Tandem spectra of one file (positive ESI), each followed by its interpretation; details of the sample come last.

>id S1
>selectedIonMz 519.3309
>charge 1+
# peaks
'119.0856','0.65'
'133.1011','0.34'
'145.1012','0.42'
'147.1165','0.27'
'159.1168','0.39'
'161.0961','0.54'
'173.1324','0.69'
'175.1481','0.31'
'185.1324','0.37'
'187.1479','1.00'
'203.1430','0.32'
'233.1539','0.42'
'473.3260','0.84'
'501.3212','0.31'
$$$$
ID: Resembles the [M+H-H2O]+ spectrum of Arjungenin (CC1(C)CCC2(C(=O)O)CCC3(C)C(=CCC4C5(C)CC(O)C(O)C(C)(CO)C5CCC43C)C2C1O, m/z 487.3418); the precursor differs by +O2. That gives C30H47O7+. The formula is firmer than the structure. RT = 244 s.
Annotated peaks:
  501.3212 C30H45O6+ (loss of H2O)
  473.3260 C29H45O5+ (loss of CH2O2)
  233.1539 C15H21O2+
  187.1479 C14H19+
  185.1324 C14H17+
  175.1481 C13H19+
  173.1324 C13H17+
  119.0856 C9H11+

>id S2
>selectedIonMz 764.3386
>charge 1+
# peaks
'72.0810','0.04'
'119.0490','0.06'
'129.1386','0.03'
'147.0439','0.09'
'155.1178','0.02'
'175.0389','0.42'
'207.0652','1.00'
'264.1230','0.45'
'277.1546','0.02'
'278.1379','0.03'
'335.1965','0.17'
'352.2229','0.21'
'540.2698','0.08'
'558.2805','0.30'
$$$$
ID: Likely formula C40H49N3O12 ([M+H]+, ion C40H50N3O12+). Class: Cinnamic acids and derivatives. (p = 0.95). RT = 246 s.
Structure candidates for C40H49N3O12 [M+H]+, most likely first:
  COc1cc(C=CC(=O)NCCCCN(CCCNC(=O)C=Cc2cc(OC)c(O)c(OC)c2)C(=O)C=Cc2cc(OC)c(O)c(OC)c2)cc(OC)c1O (in silico): 19%
  something else: 81%
Annotated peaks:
  558.2805 C29H40N3O8+
  540.2698 C29H38N3O7+
  352.2229 C18H30N3O4+
  335.1965 C18H27N2O4+
  264.1230 C14H18NO4+
  207.0652 C11H11O4+
  175.0389 C10H7O3+
  147.0439 C9H7O2+
  119.0490 C8H7O+

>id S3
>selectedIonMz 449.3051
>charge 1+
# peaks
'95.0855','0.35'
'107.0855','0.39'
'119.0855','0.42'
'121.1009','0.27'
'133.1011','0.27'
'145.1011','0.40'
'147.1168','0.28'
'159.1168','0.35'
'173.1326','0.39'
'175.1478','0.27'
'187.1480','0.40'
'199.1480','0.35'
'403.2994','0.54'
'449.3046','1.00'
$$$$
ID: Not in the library, but it fragments like Dysolenticin B (CC(C)=CC1C=C(C2CCC3(C)C4=CCC5C(C)(C)C(=O)CCC5(C)C4CCC23C)C(=O)O1) offset by -2.0157 = -H2. Likely C30H40O3, observed as [M+H]+. The link is tentative. RT = 248 s.
Annotated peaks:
  449.3046 C30H41O3+ (precursor)
  403.2994 C29H39O+ (loss of CH2O2)
  199.1480 C15H19+
  187.1480 C14H19+
  175.1478 C13H19+
  173.1326 C13H17+
  119.0855 C9H11+
  107.0855 C8H11+

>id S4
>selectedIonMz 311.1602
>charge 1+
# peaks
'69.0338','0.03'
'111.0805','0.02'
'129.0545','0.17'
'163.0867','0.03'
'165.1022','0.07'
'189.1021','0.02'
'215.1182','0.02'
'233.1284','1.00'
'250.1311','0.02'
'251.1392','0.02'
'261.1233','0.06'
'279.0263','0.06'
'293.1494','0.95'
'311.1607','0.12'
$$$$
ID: Likely formula C15H22N2O5 ([M+H]+, ion C15H23N2O5+). (p = 0.98). RT = 253 s.
Annotated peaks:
  311.1607 C15H23N2O5+ (precursor)
  293.1494 C15H21N2O4+ (loss of H2O)
  261.1233 C14H17N2O3+ (loss of CH6O2)
  233.1284 C13H17N2O2+ (loss of C2H6O3)
  165.1022 C9H13N2O+
  129.0545 C6H9O3+

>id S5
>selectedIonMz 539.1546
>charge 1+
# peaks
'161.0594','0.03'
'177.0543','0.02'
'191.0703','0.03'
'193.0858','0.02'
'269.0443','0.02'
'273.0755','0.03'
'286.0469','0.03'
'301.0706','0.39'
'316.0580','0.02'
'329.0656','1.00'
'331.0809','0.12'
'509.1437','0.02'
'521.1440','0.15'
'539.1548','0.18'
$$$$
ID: Composition C28H27O11+; not identified further. (p = 0.99). RT = 257 s.
Annotated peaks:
  539.1548 C28H27O11+ (precursor)
  521.1440 C28H25O10+ (loss of H2O)
  331.0809 C17H15O7+
  329.0656 C17H13O7+
  301.0706 C16H13O6+

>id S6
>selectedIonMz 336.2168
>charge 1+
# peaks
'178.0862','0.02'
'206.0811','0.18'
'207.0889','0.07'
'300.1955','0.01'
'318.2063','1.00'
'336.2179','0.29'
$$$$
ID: Likely formula C19H29NO4 ([M+H]+, ion C19H30NO4+). (p = 0.98). RT = 262 s.
Structure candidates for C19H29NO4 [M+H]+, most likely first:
  CCCCCCCCC1CCC(=O)c2[nH]c(CO)c(OC)c(=O)c21: 7%
  COc1c(C)[nH]c2c(c1=O)C(CCCCCCC(C)O)CCC2=O (in silico): 6%
  something else: 87%
Annotated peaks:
  336.2179 C19H30NO4+ (precursor)
  318.2063 C19H28NO3+ (loss of H2O)
  206.0811 C11H12NO3+

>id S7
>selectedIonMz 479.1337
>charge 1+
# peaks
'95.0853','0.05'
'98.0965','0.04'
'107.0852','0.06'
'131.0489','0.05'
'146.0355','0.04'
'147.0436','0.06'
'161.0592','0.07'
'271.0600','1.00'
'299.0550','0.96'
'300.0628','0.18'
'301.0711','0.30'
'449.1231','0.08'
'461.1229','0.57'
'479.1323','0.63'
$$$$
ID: Composition C26H23O9+; not identified further. (p = 1.00). RT = 265 s.
Annotated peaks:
  479.1323 C26H23O9+ (precursor)
  461.1229 C26H21O8+ (loss of H2O)
  449.1231 C25H21O8+ (loss of CH2O)
  301.0711 C16H13O6+
  300.0628 C16H12O6+•
  299.0550 C16H11O6+
  271.0600 C15H11O5+
  161.0592 C10H9O2+
  147.0436 C9H7O2+
  131.0489 C9H7O+
  107.0852 C8H11+
  95.0853 C7H11+

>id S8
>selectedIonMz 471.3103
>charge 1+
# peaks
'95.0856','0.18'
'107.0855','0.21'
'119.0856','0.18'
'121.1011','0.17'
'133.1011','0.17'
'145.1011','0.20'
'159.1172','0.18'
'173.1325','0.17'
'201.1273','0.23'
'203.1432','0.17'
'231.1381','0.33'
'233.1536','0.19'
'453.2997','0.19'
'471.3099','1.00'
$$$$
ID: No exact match. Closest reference: 11-Anhydro-16-oxoalisol A, CC(CC(O)C(O)C(C)(C)O)C1=C2C=CC3C4(C)CCC(=O)C(C)(C)C4CCC3(C)C2(C)CC1=O ([M+H]+ 487.3418), shifted by -16.0313 (-CH4). That gives C29H42O5 ([M+H]+). The formula is firmer than the structure. RT = 265 s.
Annotated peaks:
  471.3099 C29H43O5+ (precursor)
  203.1432 C14H19O+
  201.1273 C14H17O+
  173.1325 C13H17+
  119.0856 C9H11+
  107.0855 C8H11+
  95.0856 C7H11+

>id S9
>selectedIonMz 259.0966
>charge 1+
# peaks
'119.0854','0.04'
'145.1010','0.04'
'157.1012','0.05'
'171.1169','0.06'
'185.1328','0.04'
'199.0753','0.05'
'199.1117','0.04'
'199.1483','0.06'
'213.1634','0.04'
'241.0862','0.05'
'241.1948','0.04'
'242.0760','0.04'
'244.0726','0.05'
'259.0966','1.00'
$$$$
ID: Composition C15H15O4+; not identified further. (p = 1.00). RT = 270 s.
Annotated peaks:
  259.0966 C15H15O4+ (precursor)
  244.0726 C14H12O4+•
  241.0862 C15H13O3+ (loss of H2O)
  199.0753 C13H11O2+ (loss of C2H4O2)
  171.1169 C13H15+ (loss of C2O4)
  157.1012 C12H13+
  119.0854 C9H11+

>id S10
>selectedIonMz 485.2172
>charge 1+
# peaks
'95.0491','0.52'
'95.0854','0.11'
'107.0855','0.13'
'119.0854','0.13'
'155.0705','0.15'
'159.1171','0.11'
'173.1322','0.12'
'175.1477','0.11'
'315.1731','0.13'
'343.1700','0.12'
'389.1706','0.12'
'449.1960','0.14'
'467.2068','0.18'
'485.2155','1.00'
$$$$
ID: Composition C27H33O8+; not identified further. (p = 1.00). RT = 274 s.
Annotated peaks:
  485.2155 C27H33O8+ (precursor)
  467.2068 C27H31O7+ (loss of H2O)
  449.1960 C27H29O6+ (loss of 2 H2O)
  343.1700 C24H23O2+
  175.1477 C13H19+
  173.1322 C13H17+
  155.0705 C8H11O3+
  119.0854 C9H11+
  107.0855 C8H11+
  95.0854 C7H11+
  95.0491 C6H7O+

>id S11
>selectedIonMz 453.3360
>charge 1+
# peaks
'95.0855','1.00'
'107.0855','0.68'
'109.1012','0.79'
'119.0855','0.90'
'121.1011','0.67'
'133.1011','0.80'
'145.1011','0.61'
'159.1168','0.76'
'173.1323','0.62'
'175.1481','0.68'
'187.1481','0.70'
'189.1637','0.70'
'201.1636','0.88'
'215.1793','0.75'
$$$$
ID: No confident match or formula. RT = 274 s

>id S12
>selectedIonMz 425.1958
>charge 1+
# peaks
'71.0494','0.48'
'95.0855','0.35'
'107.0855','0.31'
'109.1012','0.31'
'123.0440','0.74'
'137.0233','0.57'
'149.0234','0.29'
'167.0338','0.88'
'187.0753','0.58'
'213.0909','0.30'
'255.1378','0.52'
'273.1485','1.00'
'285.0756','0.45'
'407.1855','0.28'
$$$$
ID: Composition C25H29O6+; not identified further. Class: Linear 1,3-diarylpropanoids. (p = 0.99). RT = 279 s.
Annotated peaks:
  407.1855 C25H27O5+ (loss of H2O)
  285.0756 C16H13O5+
  273.1485 C17H21O3+
  255.1378 C17H19O2+
  213.0909 C14H13O2+
  187.0753 C12H11O2+
  167.0338 C8H7O4+
  149.0234 C8H5O3+
  137.0233 C7H5O3+
  123.0440 C7H7O2+
  109.1012 C8H13+
  107.0855 C8H11+
  95.0855 C7H11+
  71.0494 C4H7O+

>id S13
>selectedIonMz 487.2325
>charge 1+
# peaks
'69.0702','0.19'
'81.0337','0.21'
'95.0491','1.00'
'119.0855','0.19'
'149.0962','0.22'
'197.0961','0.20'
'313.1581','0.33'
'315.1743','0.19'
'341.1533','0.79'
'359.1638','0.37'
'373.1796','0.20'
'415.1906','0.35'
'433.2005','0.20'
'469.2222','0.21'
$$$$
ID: Composition C27H35O8+; not identified further. (p = 1.00). RT = 280 s.
Annotated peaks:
  469.2222 C27H33O7+ (loss of H2O)
  433.2005 C27H29O5+ (loss of 3 H2O)
  415.1906 C27H27O4+ (loss of H8O4)
  373.1796 C25H25O3+
  359.1638 C24H23O3+
  341.1533 C24H21O2+
  197.0961 C14H13O+
  149.0962 C10H13O+
  119.0855 C9H11+
  95.0491 C6H7O+
  81.0337 C5H5O+
  69.0702 C5H9+

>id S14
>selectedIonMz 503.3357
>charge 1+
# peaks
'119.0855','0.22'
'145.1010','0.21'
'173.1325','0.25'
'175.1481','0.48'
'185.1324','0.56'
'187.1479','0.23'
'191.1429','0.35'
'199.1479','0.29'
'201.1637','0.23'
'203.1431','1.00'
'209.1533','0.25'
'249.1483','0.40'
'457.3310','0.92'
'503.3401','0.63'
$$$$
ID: Level 3: related to the [M+H-H2O]+ ion of Arjungenin, CC1(C)CCC2(C(=O)O)CCC3(C)C(=CCC4C5(C)CC(O)C(O)C(C)(CO)C5CCC43C)C2C1O, with +O (+15.9949 Da). That gives C30H47O6+. The formula is firmer than the structure. RT = 283 s.
Annotated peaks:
  503.3401 C30H47O6+ (precursor)
  457.3310 C29H45O4+ (loss of CH2O2)
  203.1431 C14H19O+
  201.1637 C15H21+
  199.1479 C15H19+
  191.1429 C13H19O+
  187.1479 C14H19+
  185.1324 C14H17+
  175.1481 C13H19+
  173.1325 C13H17+
  119.0855 C9H11+

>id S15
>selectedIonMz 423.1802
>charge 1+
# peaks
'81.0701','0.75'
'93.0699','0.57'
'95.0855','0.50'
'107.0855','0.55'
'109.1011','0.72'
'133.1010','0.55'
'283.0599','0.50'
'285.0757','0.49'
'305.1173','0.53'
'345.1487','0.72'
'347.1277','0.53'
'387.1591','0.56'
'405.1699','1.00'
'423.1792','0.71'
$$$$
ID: Composition C25H27O6+; not identified further. (p = 0.97). RT = 286 s.
Annotated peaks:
  423.1792 C25H27O6+ (precursor)
  405.1699 C25H25O5+ (loss of H2O)
  387.1591 C25H23O4+ (loss of 2 H2O)
  347.1277 C22H19O4+ (loss of C3H8O2)
  345.1487 C23H21O3+ (loss of C2H6O3)
  305.1173 C20H17O3+
  285.0757 C16H13O5+
  283.0599 C16H11O5+
  109.1011 C8H13+
  107.0855 C8H11+
  95.0855 C7H11+
  93.0699 C7H9+
  81.0701 C6H9+

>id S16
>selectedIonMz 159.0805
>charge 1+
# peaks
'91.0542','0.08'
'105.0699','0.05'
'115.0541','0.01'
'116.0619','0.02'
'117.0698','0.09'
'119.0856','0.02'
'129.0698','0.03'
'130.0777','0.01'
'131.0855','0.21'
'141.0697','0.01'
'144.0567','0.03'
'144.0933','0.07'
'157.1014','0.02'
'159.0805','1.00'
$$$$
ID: Composition C11H11O+; not identified further. (p = 0.99). RT = 286 s.
Annotated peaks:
  159.0805 C11H11O+ (precursor)
  144.0567 C10H8O+•
  131.0855 C10H11+ (loss of CO)
  129.0698 C10H9+ (loss of CH2O)
  117.0698 C9H9+ (loss of C2H2O)
  116.0619 C9H8+•
  115.0541 C9H7+ (loss of C2H4O)
  105.0699 C8H9+ (loss of C3H2O)
  91.0542 C7H7+ (loss of C4H4O)

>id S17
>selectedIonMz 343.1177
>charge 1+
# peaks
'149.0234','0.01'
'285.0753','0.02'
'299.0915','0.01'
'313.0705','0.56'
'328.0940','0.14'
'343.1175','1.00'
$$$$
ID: [M+H]+ of C19H18O6: 6-Demethoxytangeretin, COc1ccc(-c2cc(=O)c3c(OC)cc(OC)c(OC)c3o2)cc1, or an isomer much like it. Class: Flavonoids. (p = 0.92). RT = 288 s.
Structure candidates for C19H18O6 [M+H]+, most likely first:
  6-Demethoxytangeretin, COc1ccc(-c2cc(=O)c3c(OC)cc(OC)c(OC)c3o2)cc1: 25%
  Scutellarein tetramethyl ether, COc1ccc(-c2cc(=O)c3c(OC)c(OC)c(OC)cc3o2)cc1: 8%
  something else: 67%
Annotated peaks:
  343.1175 C19H19O6+ (precursor)
  328.0940 C18H16O6+•
  313.0705 C17H13O6+ (loss of C2H6)

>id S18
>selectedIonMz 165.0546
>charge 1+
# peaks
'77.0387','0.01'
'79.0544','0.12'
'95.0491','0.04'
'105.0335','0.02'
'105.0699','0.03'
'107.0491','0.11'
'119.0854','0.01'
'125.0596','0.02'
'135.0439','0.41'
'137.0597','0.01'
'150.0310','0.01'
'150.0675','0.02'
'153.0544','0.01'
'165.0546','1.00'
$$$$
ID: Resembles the [M+H-H2O]+ spectrum of 3,4-dihydroxyphenylglycol (OCC(O)c1ccc(O)c(O)c1, m/z 153.0546); the precursor differs by +C. That gives C9H9O3+. The link is tentative. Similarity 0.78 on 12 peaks. RT = 288 s.
Annotated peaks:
  137.0597 C8H9O2+ (loss of CO)
  135.0439 C8H7O2+ (loss of CH2O)
  107.0491 C7H7O+ (loss of C2H2O2)
  105.0335 C7H5O+ (loss of C2H4O2)
  95.0491 C6H7O+ (loss of C3H2O2)
  79.0544 C6H7+ (loss of C3H2O3)

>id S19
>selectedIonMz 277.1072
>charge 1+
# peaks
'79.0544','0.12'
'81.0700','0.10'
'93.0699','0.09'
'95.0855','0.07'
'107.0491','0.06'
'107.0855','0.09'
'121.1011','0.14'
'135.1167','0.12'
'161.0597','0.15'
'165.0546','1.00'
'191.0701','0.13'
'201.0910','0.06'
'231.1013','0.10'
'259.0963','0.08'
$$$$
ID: Composition C15H17O5+; not identified further. (p = 0.99). RT = 288 s.
Structure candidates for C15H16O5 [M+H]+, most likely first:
  COc1cc2c(cc1CCC1CC=CC(=O)O1)OCO2 (in silico): 8%
  COc1cc(CCC=CC=CC(=O)O)cc2c1OCO2 (in silico): 5%
  COc1cc(C2C=CCCC2C(=O)O)cc2c1OCO2: 3%
  COc1cc(CCC2CC=CC(=O)O2)cc2c1OCO2 (in silico): 3%
  something else: 81%
Annotated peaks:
  259.0963 C15H15O4+ (loss of H2O)
  231.1013 C14H15O3+ (loss of CH2O2)
  201.0910 C13H13O2+ (loss of C2H4O3)
  191.0701 C11H11O3+ (loss of C4H6O2)
  165.0546 C9H9O3+
  161.0597 C10H9O2+
  107.0855 C8H11+
  107.0491 C7H7O+
  95.0855 C7H11+
  93.0699 C7H9+
  81.0700 C6H9+
  79.0544 C6H7+

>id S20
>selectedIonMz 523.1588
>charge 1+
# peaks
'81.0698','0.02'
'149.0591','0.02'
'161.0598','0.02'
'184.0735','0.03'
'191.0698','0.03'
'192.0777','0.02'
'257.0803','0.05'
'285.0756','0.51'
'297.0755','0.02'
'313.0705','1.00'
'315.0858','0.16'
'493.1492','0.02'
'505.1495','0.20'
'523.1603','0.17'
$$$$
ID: Likely formula C28H26O10 ([M+H]+, ion C28H27O10+). (p = 0.97). RT = 290 s.
Annotated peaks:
  523.1603 C28H27O10+ (precursor)
  505.1495 C28H25O9+ (loss of H2O)
  315.0858 C17H15O6+
  313.0705 C17H13O6+
  285.0756 C16H13O5+
  257.0803 C15H13O4+

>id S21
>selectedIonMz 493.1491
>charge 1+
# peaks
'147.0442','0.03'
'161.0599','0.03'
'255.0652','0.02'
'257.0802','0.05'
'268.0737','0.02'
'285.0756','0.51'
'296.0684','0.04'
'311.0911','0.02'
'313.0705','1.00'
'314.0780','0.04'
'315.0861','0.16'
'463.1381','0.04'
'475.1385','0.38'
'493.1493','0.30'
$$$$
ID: Composition C27H25O9+; not identified further. (p = 0.99). RT = 292 s.
Annotated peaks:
  493.1493 C27H25O9+ (precursor)
  475.1385 C27H23O8+ (loss of H2O)
  463.1381 C26H23O8+ (loss of CH2O)
  315.0861 C17H15O6+
  313.0705 C17H13O6+
  285.0756 C16H13O5+
  257.0802 C15H13O4+

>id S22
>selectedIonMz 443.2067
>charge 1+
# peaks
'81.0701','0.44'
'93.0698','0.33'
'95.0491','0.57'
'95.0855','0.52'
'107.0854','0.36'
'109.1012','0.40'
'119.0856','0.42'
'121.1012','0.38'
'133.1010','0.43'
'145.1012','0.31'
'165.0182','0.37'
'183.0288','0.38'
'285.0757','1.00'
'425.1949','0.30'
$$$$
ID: Composition C25H31O7+; not identified further. (p = 0.98). RT = 295 s.
Annotated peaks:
  425.1949 C25H29O6+ (loss of H2O)
  285.0757 C16H13O5+
  183.0288 C8H7O5+
  165.0182 C8H5O4+
  119.0856 C9H11+
  109.1012 C8H13+
  107.0854 C8H11+
  95.0855 C7H11+
  95.0491 C6H7O+
  93.0698 C7H9+
  81.0701 C6H9+

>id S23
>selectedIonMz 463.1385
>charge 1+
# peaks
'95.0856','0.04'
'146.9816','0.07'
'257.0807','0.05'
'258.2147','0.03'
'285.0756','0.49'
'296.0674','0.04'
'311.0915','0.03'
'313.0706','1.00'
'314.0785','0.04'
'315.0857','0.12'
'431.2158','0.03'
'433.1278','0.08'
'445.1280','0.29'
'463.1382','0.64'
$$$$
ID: Composition C26H23O8+; not identified further. (p = 0.92). RT = 296 s.
Annotated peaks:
  463.1382 C26H23O8+ (precursor)
  445.1280 C26H21O7+ (loss of H2O)
  433.1278 C25H21O7+ (loss of CH2O)
  315.0857 C17H15O6+
  313.0706 C17H13O6+
  285.0756 C16H13O5+
  257.0807 C15H13O4+

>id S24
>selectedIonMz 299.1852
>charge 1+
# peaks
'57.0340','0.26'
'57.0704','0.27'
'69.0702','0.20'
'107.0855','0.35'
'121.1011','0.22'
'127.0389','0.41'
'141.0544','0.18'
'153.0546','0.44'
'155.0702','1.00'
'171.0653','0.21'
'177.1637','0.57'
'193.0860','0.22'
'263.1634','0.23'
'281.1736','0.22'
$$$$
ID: Composition C16H27O5+; not identified further. (p = 0.98). RT = 301 s.
Annotated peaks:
  263.1634 C16H23O3+ (loss of 2 H2O)
  177.1637 C13H21+
  171.0653 C8H11O4+
  155.0702 C8H11O3+
  153.0546 C8H9O3+
  141.0544 C7H9O3+
  127.0389 C6H7O3+
  107.0855 C8H11+
  69.0702 C5H9+
  57.0704 C4H9+
  57.0340 C3H5O+

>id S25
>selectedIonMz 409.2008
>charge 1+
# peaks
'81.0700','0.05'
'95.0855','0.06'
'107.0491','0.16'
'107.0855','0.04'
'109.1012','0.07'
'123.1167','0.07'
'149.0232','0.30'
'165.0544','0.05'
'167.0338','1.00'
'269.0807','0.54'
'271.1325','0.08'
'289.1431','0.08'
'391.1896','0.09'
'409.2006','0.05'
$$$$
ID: Composition C25H29O5+; not identified further. (p = 1.00). RT = 302 s.
Annotated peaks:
  409.2006 C25H29O5+ (precursor)
  391.1896 C25H27O4+ (loss of H2O)
  289.1431 C17H21O4+
  271.1325 C17H19O3+
  269.0807 C16H13O4+
  167.0338 C8H7O4+
  165.0544 C9H9O3+
  149.0232 C8H5O3+
  123.1167 C9H15+
  109.1012 C8H13+
  107.0491 C7H7O+
  95.0855 C7H11+
  81.0700 C6H9+

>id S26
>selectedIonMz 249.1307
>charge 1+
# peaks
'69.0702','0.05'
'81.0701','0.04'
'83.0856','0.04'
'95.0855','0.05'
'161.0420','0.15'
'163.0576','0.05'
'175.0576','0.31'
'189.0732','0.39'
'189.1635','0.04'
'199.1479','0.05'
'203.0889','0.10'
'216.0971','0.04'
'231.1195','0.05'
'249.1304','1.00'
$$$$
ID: Composition C15H21OS+; not identified further. (p = 0.91). RT = 305 s.
Annotated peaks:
  249.1304 C15H21OS+ (precursor)
  231.1195 C15H19S+ (loss of H2O)
  203.0889 C13H15S+ (loss of C2H6O)
  199.1479 C15H19+ (loss of H2OS)
  189.1635 C14H21+ (loss of COS)
  189.0732 C12H13S+ (loss of C3H8O)
  175.0576 C11H11S+ (loss of C4H10O)
  163.0576 C10H11S+ (loss of C5H10O)
  161.0420 C10H9S+ (loss of C5H12O)
  95.0855 C7H11+
  83.0856 C6H11+
  81.0701 C6H9+
  69.0702 C5H9+

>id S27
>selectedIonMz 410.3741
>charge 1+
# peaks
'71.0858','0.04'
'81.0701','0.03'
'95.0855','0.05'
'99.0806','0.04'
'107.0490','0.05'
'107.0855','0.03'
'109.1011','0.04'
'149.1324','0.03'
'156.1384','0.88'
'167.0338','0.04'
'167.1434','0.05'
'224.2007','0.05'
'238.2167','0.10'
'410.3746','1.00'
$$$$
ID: Best ion formula, uncertain: C24H48N3O2+. (p = 0.53). RT = 305 s.
Annotated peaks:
  410.3746 C24H48N3O2+ (precursor)
  238.2167 C15H28NO+
  224.2007 C14H26NO+
  167.1434 C11H19O+
  156.1384 C9H18NO+
  109.1011 C8H13+
  107.0490 C7H7O+
  99.0806 C6H11O+
  95.0855 C7H11+

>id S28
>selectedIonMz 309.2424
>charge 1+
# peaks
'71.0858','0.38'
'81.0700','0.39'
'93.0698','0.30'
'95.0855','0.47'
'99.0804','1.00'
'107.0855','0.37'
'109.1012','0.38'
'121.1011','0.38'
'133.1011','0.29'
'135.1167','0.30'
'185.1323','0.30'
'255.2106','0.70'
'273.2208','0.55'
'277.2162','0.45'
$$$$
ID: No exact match. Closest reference: FA 18:1;O2 ([M+H-H2O]+ 297.2424), shifted by +12.0000 (+C). That gives C19H33O3+. The formula is firmer than the structure. RT = 308 s.
Annotated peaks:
  273.2208 C19H29O+ (loss of 2 H2O)
  255.2106 C19H27+ (loss of 3 H2O)
  109.1012 C8H13+
  107.0855 C8H11+
  99.0804 C6H11O+
  95.0855 C7H11+
  93.0698 C7H9+
  81.0700 C6H9+
  71.0858 C5H11+

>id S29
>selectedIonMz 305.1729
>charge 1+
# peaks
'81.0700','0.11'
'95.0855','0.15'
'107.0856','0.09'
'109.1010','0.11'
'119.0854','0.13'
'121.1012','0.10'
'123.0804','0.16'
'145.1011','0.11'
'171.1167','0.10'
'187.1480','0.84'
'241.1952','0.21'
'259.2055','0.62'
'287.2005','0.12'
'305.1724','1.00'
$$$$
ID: Composition C16H26NaO4+; not identified further. This ion alone may not settle the call. (p = 0.91). RT = 314 s.
Annotated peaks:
  305.1724 C16H26NaO4+ (precursor)
  187.1480 C14H19+
  171.1167 C13H15+
  123.0804 C8H11O+
  119.0854 C9H11+
  109.1010 C8H13+
  107.0856 C8H11+
  95.0855 C7H11+
  81.0700 C6H9+

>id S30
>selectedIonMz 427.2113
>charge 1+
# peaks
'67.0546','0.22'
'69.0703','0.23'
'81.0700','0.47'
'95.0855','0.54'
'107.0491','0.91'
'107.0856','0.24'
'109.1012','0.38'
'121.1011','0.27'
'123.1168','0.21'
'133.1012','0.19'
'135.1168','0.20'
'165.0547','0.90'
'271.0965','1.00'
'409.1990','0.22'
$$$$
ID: Composition C25H31O6+; not identified further. (p = 0.96). RT = 319 s.
Annotated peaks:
  271.0965 C16H15O4+
  165.0547 C9H9O3+
  123.1168 C9H15+
  109.1012 C8H13+
  107.0856 C8H11+
  107.0491 C7H7O+
  95.0855 C7H11+
  81.0700 C6H9+
  69.0703 C5H9+
  67.0546 C5H7+

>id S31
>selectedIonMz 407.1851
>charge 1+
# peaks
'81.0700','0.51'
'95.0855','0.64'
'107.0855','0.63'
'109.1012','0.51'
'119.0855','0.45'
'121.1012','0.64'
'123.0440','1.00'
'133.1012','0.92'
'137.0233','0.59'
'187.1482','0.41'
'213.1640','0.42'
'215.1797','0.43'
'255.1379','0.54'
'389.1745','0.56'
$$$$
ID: Best ion formula, uncertain: C25H27O5+. (p = 0.80). RT = 319 s.
Annotated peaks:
  389.1745 C25H25O4+ (loss of H2O)
  255.1379 C17H19O2+
  213.1640 C16H21+
  187.1482 C14H19+
  137.0233 C7H5O3+
  123.0440 C7H7O2+
  119.0855 C9H11+
  109.1012 C8H13+
  107.0855 C8H11+
  95.0855 C7H11+
  81.0700 C6H9+

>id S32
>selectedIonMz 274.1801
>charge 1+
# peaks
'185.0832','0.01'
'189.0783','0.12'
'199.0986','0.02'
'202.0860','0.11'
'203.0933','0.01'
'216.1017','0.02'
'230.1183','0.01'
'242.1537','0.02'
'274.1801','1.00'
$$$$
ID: Likely formula C17H23NO2 ([M+H]+, ion C17H24NO2+). (p = 0.99). RT = 321 s.
Structure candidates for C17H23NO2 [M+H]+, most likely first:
  2-heptyl-6-methoxy-1H-quinolin-4-one, CCCCCCCc1cc(=O)c2cc(OC)ccc2[nH]1: 8%
  2-heptyl-7-methoxy-1H-quinolin-4-one, CCCCCCCc1cc(=O)c2ccc(OC)cc2[nH]1: 8%
  CCCCCCCc1[nH]c2ccccc2c(=O)c1OC (in silico): 7%
  CCCCCCc1[nH]c2cccc(OC)c2c(=O)c1C (in silico): 3%
  something else: 74%
Annotated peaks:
  274.1801 C17H24NO2+ (precursor)
  242.1537 C16H20NO+ (loss of CH4O)
  230.1183 C14H16NO2+ (loss of C3H8)
  216.1017 C13H14NO2+ (loss of C4H10)
  202.0860 C12H12NO2+ (loss of C5H12)
  199.0986 C13H13NO+•
  189.0783 C11H11NO2+•
  185.0832 C12H11NO+•

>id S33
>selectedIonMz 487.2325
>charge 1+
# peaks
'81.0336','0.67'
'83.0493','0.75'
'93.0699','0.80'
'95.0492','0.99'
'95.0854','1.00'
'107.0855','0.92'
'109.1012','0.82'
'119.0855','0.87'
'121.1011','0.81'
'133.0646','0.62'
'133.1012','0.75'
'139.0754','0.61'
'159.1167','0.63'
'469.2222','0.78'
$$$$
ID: Composition C27H35O8+; not identified further. (p = 1.00). RT = 321 s.
Annotated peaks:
  469.2222 C27H33O7+ (loss of H2O)
  139.0754 C8H11O2+
  133.0646 C9H9O+
  119.0855 C9H11+
  109.1012 C8H13+
  107.0855 C8H11+
  95.0854 C7H11+
  95.0492 C6H7O+
  93.0699 C7H9+
  83.0493 C5H7O+
  81.0336 C5H5O+

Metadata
Source given for the study: environmental samples
MS platform: Q Exactive
Study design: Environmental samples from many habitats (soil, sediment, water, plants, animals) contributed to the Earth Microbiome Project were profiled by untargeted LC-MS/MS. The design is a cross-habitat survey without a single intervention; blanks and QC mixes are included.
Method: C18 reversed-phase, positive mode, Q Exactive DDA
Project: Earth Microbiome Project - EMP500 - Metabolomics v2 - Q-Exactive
